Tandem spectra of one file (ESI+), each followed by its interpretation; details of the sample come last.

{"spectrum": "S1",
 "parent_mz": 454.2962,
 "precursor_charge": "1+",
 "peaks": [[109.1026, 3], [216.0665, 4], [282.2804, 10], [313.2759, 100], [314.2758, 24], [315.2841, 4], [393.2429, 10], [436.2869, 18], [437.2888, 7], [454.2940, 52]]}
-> LPE 16:0, C21H44NO7P, [M+H]+; lysophosphatidylethanolamine by its class-specific fragments. RT = 6.0 min.
Fragment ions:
  282.2804 C18H36NO+
  313.2759 C19H37O3+
  393.2429 C19H38O6P+ (loss of C2H7NO)
  436.2869 C21H43NO6P+ (loss of H2O)
  454.2940 precursor

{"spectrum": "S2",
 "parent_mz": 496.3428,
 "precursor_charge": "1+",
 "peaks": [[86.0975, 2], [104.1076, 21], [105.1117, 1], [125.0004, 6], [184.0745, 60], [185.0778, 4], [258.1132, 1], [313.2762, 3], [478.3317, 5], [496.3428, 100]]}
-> Level 3: LPC 16:0 | C24H50NO7P | [M+H]+. RT = 6.1 min.
Fragment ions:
  86.0975 C5H12N+
  104.1076 C5H14NO+
  125.0004 C2H6O4P+
  184.0745 C5H15NO4P+
  313.2762 C19H37O3+
  478.3317 C24H49NO6P+ (loss of H2O)
  496.3428 precursor

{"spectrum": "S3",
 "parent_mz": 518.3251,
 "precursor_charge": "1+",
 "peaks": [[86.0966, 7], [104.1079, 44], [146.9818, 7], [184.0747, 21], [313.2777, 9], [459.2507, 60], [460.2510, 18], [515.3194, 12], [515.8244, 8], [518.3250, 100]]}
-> Level 3: C24H50NO7P | [M+Na]+ | LPC 16:0 or isomer. Class: lysophosphatidylcholine. RT = 6.1 min.
Fragment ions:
  86.0966 C5H12N+
  104.1079 C5H14NO+
  146.9818 C2H5NaO4P+
  459.2507 C21H41NaO7P+ (loss of C3H9N)
  518.3250 precursor

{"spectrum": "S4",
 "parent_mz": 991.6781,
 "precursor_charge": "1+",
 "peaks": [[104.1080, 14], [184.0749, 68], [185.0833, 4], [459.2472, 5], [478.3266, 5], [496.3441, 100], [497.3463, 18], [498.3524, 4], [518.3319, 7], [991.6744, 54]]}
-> Ion formula C48H101N2O14P2+; adduct and structure open. Class: Glycerophospholipids. RT = 6.1 min.
Fragment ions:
  104.1080 C5H14NO+
  184.0749 C5H15NO4P+
  991.6744 precursor

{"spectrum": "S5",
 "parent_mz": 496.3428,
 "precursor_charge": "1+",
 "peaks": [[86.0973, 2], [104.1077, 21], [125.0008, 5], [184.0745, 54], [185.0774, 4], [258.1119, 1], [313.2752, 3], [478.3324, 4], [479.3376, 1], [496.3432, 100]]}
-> [M+H]+ of LPC 16:0, C24H50NO7P (rule-based lipid annotation). RT = 6.1 min.
Fragment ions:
  86.0973 C5H12N+
  104.1077 C5H14NO+
  125.0008 C2H6O4P+
  184.0745 C5H15NO4P+
  313.2752 C19H37O3+
  478.3324 C24H49NO6P+ (loss of H2O)
  496.3432 precursor

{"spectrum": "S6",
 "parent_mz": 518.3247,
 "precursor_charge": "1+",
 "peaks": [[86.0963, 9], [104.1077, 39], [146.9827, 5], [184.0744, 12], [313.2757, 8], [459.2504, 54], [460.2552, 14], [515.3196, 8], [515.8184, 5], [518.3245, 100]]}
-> Level 3: C24H50NO7P | [M+Na]+ | LPC 16:0 or isomer. Compound class: lysophosphatidylcholine. RT = 6.1 min.
Fragment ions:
  86.0963 C5H12N+
  104.1077 C5H14NO+
  146.9827 C2H5NaO4P+
  313.2757 C19H37O3+
  459.2504 C21H41NaO7P+ (loss of C3H9N)
  518.3245 precursor

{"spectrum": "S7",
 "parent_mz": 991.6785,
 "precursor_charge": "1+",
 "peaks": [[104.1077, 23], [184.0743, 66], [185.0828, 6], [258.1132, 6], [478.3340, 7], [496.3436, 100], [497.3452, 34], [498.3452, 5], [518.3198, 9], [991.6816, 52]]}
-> Ion formula C48H101N2O14P2+; adduct and structure open. Class: Glycerophospholipids. RT = 6.1 min.
Fragment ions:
  104.1077 C5H14NO+
  184.0743 C5H15NO4P+
  185.0828 C9H13O4+
  991.6816 precursor

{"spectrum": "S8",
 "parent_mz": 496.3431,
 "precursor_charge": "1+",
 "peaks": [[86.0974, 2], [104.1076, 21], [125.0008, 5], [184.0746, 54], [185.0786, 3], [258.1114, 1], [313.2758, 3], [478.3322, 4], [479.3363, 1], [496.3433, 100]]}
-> [M+H]+ of LPC 16:0, C24H50NO7P (rule-based lipid annotation). RT = 6.1 min.
Fragment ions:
  86.0974 C5H12N+
  104.1076 C5H14NO+
  125.0008 C2H6O4P+
  184.0746 C5H15NO4P+
  313.2758 C19H37O3+
  478.3322 C24H49NO6P+ (loss of H2O)
  496.3433 precursor

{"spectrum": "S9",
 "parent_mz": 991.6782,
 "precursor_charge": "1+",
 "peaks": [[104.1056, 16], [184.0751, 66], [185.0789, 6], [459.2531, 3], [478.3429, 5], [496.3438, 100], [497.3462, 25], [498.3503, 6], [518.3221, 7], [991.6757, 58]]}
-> Ion formula C48H101N2O14P2+; adduct and structure open. Class: Glycerophospholipids. RT = 6.1 min.
Fragment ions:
  184.0751 C5H15NO4P+
  991.6757 precursor

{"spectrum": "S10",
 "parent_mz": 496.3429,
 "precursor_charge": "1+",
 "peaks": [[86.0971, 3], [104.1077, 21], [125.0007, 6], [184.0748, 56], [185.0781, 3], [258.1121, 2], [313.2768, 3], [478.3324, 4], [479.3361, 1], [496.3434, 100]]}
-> [M+H]+ of LPC 16:0, C24H50NO7P (rule-based lipid annotation). RT = 6.1 min.
Fragment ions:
  86.0971 C5H12N+
  104.1077 C5H14NO+
  125.0007 C2H6O4P+
  184.0748 C5H15NO4P+
  313.2768 C19H37O3+
  478.3324 C24H49NO6P+ (loss of H2O)
  496.3434 precursor

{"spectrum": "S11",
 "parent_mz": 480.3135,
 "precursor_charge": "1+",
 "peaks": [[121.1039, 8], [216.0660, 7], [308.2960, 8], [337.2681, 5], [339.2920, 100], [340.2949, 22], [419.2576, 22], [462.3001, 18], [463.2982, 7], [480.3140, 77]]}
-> Lipid: LPE 18:1 (C23H46NO7P, [M+H]+). RT = 6.1 min.
Fragment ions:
  308.2960 C20H38NO+
  339.2920 C21H39O3+
  419.2576 C21H40O6P+ (loss of C2H7NO)
  462.3001 C23H45NO6P+ (loss of H2O)
  480.3140 precursor

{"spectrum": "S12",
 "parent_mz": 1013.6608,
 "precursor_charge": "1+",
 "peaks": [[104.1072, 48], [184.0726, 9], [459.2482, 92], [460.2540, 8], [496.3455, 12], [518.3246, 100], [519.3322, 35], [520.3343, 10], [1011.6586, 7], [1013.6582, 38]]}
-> Ion formula C48H100N2NaO14P2+; adduct and structure open. Class: Glycerophospholipids. RT = 6.1 min.
Fragment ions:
  104.1072 C5H14NO+
  1013.6582 precursor

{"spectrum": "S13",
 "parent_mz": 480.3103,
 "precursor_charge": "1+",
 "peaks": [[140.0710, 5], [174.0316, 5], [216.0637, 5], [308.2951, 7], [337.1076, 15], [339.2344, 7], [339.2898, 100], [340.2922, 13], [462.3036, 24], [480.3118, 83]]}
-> Lipid: LPE 18:1 (C23H46NO7P, [M+H]+). RT = 6.2 min.
Fragment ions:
  140.0710 C7H10NO2+
  174.0316 C6H9NO3P+
  216.0637 C5H15NO6P+
  308.2951 C20H38NO+
  339.2898 C21H39O3+
  480.3118 precursor

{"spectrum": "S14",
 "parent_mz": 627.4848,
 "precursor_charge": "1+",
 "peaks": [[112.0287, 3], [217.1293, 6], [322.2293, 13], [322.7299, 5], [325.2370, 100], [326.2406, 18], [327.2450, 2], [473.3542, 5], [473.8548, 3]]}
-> Ion formula C34H68NaO8+; adduct and structure open. Class: Glycerolipids. RT = 6.2 min.
Fragment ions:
  325.2370 C17H34NaO4+

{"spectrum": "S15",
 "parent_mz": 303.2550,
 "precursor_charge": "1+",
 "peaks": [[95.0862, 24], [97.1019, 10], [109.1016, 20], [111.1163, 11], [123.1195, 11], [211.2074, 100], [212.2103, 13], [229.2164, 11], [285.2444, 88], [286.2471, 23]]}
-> [M+H]+ of MG 14:0, C17H34O4; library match, given at the level the spectrum supports. RT = 6.3 min.
Fragment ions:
  95.0862 C7H11+
  97.1019 C7H13+
  109.1016 C8H13+
  211.2074 C14H27O+ (loss of C3H8O3)
  229.2164 C14H29O2+ (loss of C3H6O2)
  285.2444 C17H33O3+ (loss of H2O)

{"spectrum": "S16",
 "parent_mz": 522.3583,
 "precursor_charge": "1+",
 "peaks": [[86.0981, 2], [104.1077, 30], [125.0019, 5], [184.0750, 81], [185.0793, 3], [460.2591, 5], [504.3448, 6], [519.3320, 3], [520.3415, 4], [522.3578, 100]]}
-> [M+H]+ of LPC 18:1, C26H52NO7P (rule-based lipid annotation). RT = 6.3 min.
Fragment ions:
  104.1077 C5H14NO+
  184.0750 C5H15NO4P+
  504.3448 C26H51NO6P+ (loss of H2O)
  522.3578 precursor

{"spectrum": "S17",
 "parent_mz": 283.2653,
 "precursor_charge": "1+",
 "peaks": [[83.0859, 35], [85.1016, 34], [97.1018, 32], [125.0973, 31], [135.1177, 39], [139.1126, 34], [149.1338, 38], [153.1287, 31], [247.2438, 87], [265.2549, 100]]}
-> Ion formula C18H35O2+; adduct and structure open. RT = 6.3 min.
Fragment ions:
  83.0859 C6H11+
  85.1016 C6H13+
  97.1018 C7H13+
  125.0973 C8H13O+
  135.1177 C10H15+
  139.1126 C9H15O+
  149.1338 C11H17+
  153.1287 C10H17O+
  247.2438 C18H31+ (loss of 2 H2O)
  265.2549 C18H33O+ (loss of H2O)

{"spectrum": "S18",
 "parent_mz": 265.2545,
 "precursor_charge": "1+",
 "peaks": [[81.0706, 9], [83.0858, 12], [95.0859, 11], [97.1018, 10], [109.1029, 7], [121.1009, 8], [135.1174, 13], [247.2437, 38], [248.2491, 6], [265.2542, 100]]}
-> Ion formula C18H33O+; adduct and structure open. RT = 6.3 min.
Fragment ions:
  81.0706 C6H9+
  83.0858 C6H11+
  95.0859 C7H11+
  97.1018 C7H13+
  121.1009 C9H13+
  135.1174 C10H15+
  247.2437 C18H31+ (loss of H2O)
  265.2542 precursor

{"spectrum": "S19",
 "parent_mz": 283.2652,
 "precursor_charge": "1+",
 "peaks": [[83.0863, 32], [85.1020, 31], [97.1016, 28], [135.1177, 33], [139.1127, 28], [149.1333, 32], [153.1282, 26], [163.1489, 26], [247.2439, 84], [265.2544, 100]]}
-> Ion formula C18H35O2+; adduct and structure open. RT = 6.3 min.
Fragment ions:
  83.0863 C6H11+
  85.1020 C6H13+
  97.1016 C7H13+
  135.1177 C10H15+
  139.1127 C9H15O+
  149.1333 C11H17+
  153.1282 C10H17O+
  247.2439 C18H31+ (loss of 2 H2O)
  265.2544 C18H33O+ (loss of H2O)

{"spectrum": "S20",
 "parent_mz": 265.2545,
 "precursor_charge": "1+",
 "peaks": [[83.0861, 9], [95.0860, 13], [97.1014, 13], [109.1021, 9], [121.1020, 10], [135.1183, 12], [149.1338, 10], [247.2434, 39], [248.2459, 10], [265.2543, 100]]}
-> Ion formula C18H33O+; adduct and structure open. Class: Fatty Acyls. RT = 6.3 min.
Fragment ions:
  83.0861 C6H11+
  95.0860 C7H11+
  97.1014 C7H13+
  109.1021 C8H13+
  121.1020 C9H13+
  135.1183 C10H15+
  149.1338 C11H17+
  247.2434 C18H31+ (loss of H2O)
  265.2543 precursor

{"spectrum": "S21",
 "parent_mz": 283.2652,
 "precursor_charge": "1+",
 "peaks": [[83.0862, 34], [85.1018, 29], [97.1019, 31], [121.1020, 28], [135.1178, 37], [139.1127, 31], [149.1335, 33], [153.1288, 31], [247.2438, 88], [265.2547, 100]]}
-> Ion formula C18H35O2+; adduct and structure open. RT = 6.3 min.
Fragment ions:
  83.0862 C6H11+
  85.1018 C6H13+
  97.1019 C7H13+
  121.1020 C9H13+
  135.1178 C10H15+
  139.1127 C9H15O+
  149.1335 C11H17+
  153.1288 C10H17O+
  247.2438 C18H31+ (loss of 2 H2O)
  265.2547 C18H33O+ (loss of H2O)

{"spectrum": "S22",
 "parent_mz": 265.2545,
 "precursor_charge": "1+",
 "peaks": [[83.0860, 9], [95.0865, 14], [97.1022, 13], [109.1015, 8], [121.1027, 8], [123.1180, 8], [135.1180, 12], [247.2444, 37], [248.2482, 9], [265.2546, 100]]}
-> Ion formula C18H33O+; adduct and structure open. Class: Fatty Acyls. RT = 6.3 min.
Fragment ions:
  83.0860 C6H11+
  95.0865 C7H11+
  97.1022 C7H13+
  109.1015 C8H13+
  121.1027 C9H13+
  123.1180 C9H15+
  135.1180 C10H15+
  247.2444 C18H31+ (loss of H2O)
  265.2546 precursor

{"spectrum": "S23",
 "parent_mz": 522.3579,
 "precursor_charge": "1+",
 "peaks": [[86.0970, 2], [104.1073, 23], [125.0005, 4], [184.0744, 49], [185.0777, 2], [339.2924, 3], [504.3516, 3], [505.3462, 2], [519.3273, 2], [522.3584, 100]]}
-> Lipid: LPC 18:1 (C26H52NO7P, [M+H]+). RT = 6.4 min.
Fragment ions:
  86.0970 C5H12N+
  104.1073 C5H14NO+
  125.0005 C2H6O4P+
  184.0744 C5H15NO4P+
  339.2924 C21H39O3+
  522.3584 precursor

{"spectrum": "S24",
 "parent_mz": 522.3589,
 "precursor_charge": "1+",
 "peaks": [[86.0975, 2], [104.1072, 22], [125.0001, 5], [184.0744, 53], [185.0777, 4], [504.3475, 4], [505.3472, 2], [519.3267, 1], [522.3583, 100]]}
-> Fragments are those of a lysophosphatidylcholine. Mass fits LPC 18:1, C26H52NO7P, as [M+H]+. RT = 6.4 min.
Fragment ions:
  104.1072 C5H14NO+
  125.0001 C2H6O4P+
  184.0744 C5H15NO4P+
  504.3475 C26H51NO6P+ (loss of H2O)
  522.3583 precursor

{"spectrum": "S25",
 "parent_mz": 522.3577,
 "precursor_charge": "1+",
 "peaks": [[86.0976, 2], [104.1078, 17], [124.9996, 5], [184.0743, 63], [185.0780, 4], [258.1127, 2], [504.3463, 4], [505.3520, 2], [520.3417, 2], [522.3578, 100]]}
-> Level 3: LPC 18:1 | C26H52NO7P | [M+H]+. RT = 6.4 min.
Fragment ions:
  104.1078 C5H14NO+
  124.9996 C2H6O4P+
  184.0743 C5H15NO4P+
  504.3463 C26H51NO6P+ (loss of H2O)
  522.3578 precursor

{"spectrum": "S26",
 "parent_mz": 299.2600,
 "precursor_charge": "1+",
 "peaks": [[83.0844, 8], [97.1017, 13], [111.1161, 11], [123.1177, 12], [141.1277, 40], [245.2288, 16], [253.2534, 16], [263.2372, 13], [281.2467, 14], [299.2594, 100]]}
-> Ion formula C18H35O3+; adduct and structure open. RT = 6.5 min.
Possible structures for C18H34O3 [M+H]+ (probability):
  23% FA 18:1+1O, CCCCCCCCC1OC1CCCCCCCC(=O)O
  5% 10-Oxooctadecanoic acid, CCCCCCCCC(=O)CCCCCCCCC(=O)O
  72% other
Fragment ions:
  97.1017 C7H13+
  123.1177 C9H15+
  141.1277 C9H17O+
  245.2288 C18H29+ (loss of 3 H2O)
  253.2534 C17H33O+ (loss of CH2O2)
  263.2372 C18H31O+ (loss of 2 H2O)
  299.2594 precursor

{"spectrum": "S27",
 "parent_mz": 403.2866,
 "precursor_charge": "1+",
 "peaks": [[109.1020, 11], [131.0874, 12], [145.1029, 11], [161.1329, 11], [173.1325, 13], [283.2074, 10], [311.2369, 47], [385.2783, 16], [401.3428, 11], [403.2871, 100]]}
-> Ion formula C25H39O4+; adduct and structure open. RT = 6.6 min.
Fragment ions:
  109.1020 C8H13+
  145.1029 C11H13+
  161.1329 C12H17+
  173.1325 C13H17+
  283.2074 C20H27O+
  311.2369 C22H31O+ (loss of C3H8O3)
  385.2783 C25H37O3+ (loss of H2O)
  403.2871 precursor

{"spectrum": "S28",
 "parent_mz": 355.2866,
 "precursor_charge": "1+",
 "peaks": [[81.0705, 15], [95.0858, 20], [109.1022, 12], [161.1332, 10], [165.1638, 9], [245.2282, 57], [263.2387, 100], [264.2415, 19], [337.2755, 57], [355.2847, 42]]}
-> [M+H]+ of MG 18:2, C21H38O4; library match, given at the level the spectrum supports. Compound class: monoacylglycerol. RT = 6.6 min.
Fragment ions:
  81.0705 C6H9+
  95.0858 C7H11+
  109.1022 C8H13+
  161.1332 C12H17+
  165.1638 C12H21+
  245.2282 C18H29+
  263.2387 C18H31O+ (loss of C3H8O3)
  337.2755 C21H37O3+ (loss of H2O)
  355.2847 precursor

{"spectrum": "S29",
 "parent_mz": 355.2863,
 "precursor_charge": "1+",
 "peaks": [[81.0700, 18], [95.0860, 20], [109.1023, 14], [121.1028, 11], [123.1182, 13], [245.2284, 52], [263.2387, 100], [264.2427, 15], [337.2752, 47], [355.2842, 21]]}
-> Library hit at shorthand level: MG 18:2 | C21H38O4 | [M+H]+. RT = 6.7 min.
Fragment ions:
  81.0700 C6H9+
  95.0860 C7H11+
  109.1023 C8H13+
  121.1028 C9H13+
  123.1182 C9H15+
  245.2284 C18H29+
  263.2387 C18H31O+ (loss of C3H8O3)
  337.2752 C21H37O3+ (loss of H2O)
  355.2842 precursor

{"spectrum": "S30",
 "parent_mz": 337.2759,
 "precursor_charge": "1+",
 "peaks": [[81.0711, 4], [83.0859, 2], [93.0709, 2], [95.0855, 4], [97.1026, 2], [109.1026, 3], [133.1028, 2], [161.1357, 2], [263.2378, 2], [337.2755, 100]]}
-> Ion formula C21H37O3+; adduct and structure open. RT = 6.7 min.
Fragment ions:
  81.0711 C6H9+
  83.0859 C6H11+
  93.0709 C7H9+
  95.0855 C7H11+
  97.1026 C7H13+
  109.1026 C8H13+
  133.1028 C10H13+
  263.2378 C18H31O+ (loss of C3H6O2)
  337.2755 precursor

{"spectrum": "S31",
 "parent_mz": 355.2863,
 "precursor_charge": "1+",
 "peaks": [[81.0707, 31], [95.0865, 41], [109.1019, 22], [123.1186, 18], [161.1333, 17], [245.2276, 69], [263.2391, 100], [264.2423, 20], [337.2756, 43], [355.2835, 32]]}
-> MG 18:2, C21H38O4, [M+H]+ (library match). Compound class: monoacylglycerol. RT = 6.7 min.
Fragment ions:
  81.0707 C6H9+
  95.0865 C7H11+
  109.1019 C8H13+
  161.1333 C12H17+
  245.2276 C18H29+
  263.2391 C18H31O+ (loss of C3H8O3)
  337.2756 C21H37O3+ (loss of H2O)
  355.2835 precursor

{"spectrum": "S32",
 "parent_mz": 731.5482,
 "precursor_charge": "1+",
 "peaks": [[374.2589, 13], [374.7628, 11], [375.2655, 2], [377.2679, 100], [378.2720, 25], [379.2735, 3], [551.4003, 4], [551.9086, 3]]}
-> Ion formula C42H76NaO8+; adduct and structure open. RT = 6.7 min.
Fragment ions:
  377.2679 C21H38NaO4+
  551.4003 C32H55O7+

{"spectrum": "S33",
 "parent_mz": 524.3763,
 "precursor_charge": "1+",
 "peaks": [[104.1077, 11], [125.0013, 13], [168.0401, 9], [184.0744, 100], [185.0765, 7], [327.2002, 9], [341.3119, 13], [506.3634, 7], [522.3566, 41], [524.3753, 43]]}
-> Level 3: LPC 18:0 | C26H54NO7P | [M+H]+. RT = 6.7 min.
Fragment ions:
  104.1077 C5H14NO+
  125.0013 C2H6O4P+
  184.0744 C5H15NO4P+
  506.3634 C26H53NO6P+ (loss of H2O)
  524.3753 precursor

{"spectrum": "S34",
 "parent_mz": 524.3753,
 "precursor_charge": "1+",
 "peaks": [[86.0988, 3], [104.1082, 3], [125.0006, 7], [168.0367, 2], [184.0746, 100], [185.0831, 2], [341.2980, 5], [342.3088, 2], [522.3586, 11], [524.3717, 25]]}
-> LPC 18:0, C26H54NO7P, [M+H]+; lysophosphatidylcholine by its class-specific fragments. The spectrum gives chain length, not branching or attachment site. RT = 6.8 min.
Fragment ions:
  125.0006 C2H6O4P+
  184.0746 C5H15NO4P+
  524.3717 precursor

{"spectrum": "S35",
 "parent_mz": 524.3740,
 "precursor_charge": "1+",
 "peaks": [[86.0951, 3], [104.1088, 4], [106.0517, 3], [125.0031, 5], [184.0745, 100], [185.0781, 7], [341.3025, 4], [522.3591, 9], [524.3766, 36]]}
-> LPC 18:0, C26H54NO7P, [M+H]+; lysophosphatidylcholine by its class-specific fragments. RT = 6.8 min.
Fragment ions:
  184.0745 C5H15NO4P+
  524.3766 precursor

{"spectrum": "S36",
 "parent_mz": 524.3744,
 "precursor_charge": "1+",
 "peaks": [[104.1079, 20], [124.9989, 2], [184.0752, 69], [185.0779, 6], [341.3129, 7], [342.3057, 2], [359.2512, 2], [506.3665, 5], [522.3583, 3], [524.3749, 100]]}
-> Level 3: LPC 18:0 | C26H54NO7P | [M+H]+. RT = 7.0 min.
Fragment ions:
  104.1079 C5H14NO+
  184.0752 C5H15NO4P+
  506.3665 C26H53NO6P+ (loss of H2O)
  524.3749 precursor

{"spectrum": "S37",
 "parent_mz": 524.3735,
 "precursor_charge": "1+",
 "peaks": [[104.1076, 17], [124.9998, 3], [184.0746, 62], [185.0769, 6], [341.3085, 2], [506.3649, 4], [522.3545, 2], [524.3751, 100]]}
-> LPC 18:0, C26H54NO7P, [M+H]+; lysophosphatidylcholine by its class-specific fragments. RT = 7.0 min.
Fragment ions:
  104.1076 C5H14NO+
  124.9998 C2H6O4P+
  184.0746 C5H15NO4P+
  506.3649 C26H53NO6P+ (loss of H2O)
  524.3751 precursor

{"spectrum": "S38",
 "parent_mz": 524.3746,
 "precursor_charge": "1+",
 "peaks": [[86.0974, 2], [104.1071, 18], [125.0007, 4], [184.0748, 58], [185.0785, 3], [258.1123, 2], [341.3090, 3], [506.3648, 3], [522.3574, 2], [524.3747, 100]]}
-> Lipid: LPC 18:0 (C26H54NO7P, [M+H]+). RT = 7.0 min.
Fragment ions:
  104.1071 C5H14NO+
  125.0007 C2H6O4P+
  184.0748 C5H15NO4P+
  506.3648 C26H53NO6P+ (loss of H2O)
  524.3747 precursor

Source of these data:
Organism or sample type: Homo sapiens
Instrument: impact
Preparation in this study: Dry fecal swabs extracted with ethanol-water (9:1), internal standards sulfamethizole and sulfachloropyridazine; C18 reverse-phase UHPLC, Bruker Maxis Impact HD, ESI positive LC-MS/MS.
Material: feces
Time: day 6
Method: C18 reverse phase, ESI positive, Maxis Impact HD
Clinical group: healthy
Extract: ethanol-water (9:1)
Title: Malawi Legume Study
MassIVE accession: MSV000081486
